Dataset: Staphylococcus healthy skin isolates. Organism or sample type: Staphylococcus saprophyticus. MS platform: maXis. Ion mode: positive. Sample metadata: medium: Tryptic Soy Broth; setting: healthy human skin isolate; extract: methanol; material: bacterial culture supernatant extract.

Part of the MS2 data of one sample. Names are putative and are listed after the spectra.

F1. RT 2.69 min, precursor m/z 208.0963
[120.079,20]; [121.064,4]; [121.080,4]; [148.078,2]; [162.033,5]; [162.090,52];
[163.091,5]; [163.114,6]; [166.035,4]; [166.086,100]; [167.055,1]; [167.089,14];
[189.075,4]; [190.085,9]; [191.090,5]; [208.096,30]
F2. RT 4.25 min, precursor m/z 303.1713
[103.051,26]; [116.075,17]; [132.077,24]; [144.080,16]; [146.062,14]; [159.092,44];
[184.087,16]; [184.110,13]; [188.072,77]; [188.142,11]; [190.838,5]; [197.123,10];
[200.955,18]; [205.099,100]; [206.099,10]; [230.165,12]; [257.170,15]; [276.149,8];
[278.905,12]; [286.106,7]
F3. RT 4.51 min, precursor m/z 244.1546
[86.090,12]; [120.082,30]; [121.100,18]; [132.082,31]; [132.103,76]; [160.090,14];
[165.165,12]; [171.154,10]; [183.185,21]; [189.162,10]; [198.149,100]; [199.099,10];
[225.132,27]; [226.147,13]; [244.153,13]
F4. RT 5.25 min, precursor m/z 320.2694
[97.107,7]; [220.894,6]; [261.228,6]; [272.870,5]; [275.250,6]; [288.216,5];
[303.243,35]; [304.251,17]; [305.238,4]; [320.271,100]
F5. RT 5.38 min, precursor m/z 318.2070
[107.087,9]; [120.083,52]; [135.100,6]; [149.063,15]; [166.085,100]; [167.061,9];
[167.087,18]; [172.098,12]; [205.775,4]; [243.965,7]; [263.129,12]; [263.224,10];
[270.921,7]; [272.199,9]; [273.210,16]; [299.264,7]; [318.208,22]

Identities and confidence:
F1 (208.0963): Formula C11H13NO3, ion [M+H]+. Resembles N-acetylphenylalanine (CC(=O)NC(Cc1ccccc1)C(=O)O) but not peak for peak; possibly an isomer. Class: Carboxylic acids and derivatives.
Annotated peaks: 120.079: C8H10N+; 162.090: C10H12NO+; 166.086: C9H12NO2+; 190.085: C11H12NO2+; 208.096: C11H14NO3+ precursor
F2 (303.1713): Level 3: C17H22N2O3 | [M+H]+ | CCCCCC(=O)NC(Cc1c[nH]c2ccccc12)C(=O)O or isomer.
Annotated peaks: 144.080: C10H10N+; 159.092: C10H11N2+; 188.072: C11H10NO2+
F3 (244.1546): Composition C12H22NO4+; not identified further.
Annotated peaks: 120.082: C8H10N+; 121.100: C9H13+; 132.082: C9H10N+; 132.103: C6H14NO2+; 198.149: C11H20NO2+; 244.153: C12H22NO4+ precursor
F4 (320.2694): C19H34N3O+; most likely C19H33N3O as [M+H]+. No structure assigned.
Chance of each structure for C19H33N3O [M+H]+: 0.23 CC(C)CC(CCN(C(C)C)C(C)C)(C(N)=O)c1ccccn1; 0.06 3-tetradecylpyrazine-2-carboxamide, CCCCCCCCCCCCCCc1nccnc1C(N)=O; 0.71 other
Annotated peaks: 275.250: C18H31N2+; 303.243: C19H31N2O+; 320.271: C19H34N3O+ precursor
F5 (318.2070): Composition C19H28NO3+; not identified further. Likely class: Carboxylic acids and derivatives.
Annotated peaks: 107.087: C8H11+; 135.100: C6H15O3+; 166.085: C9H12NO2+; 172.098: C8H14NO3+; 272.199: C18H26NO+; 318.208: C19H28NO3+ precursor
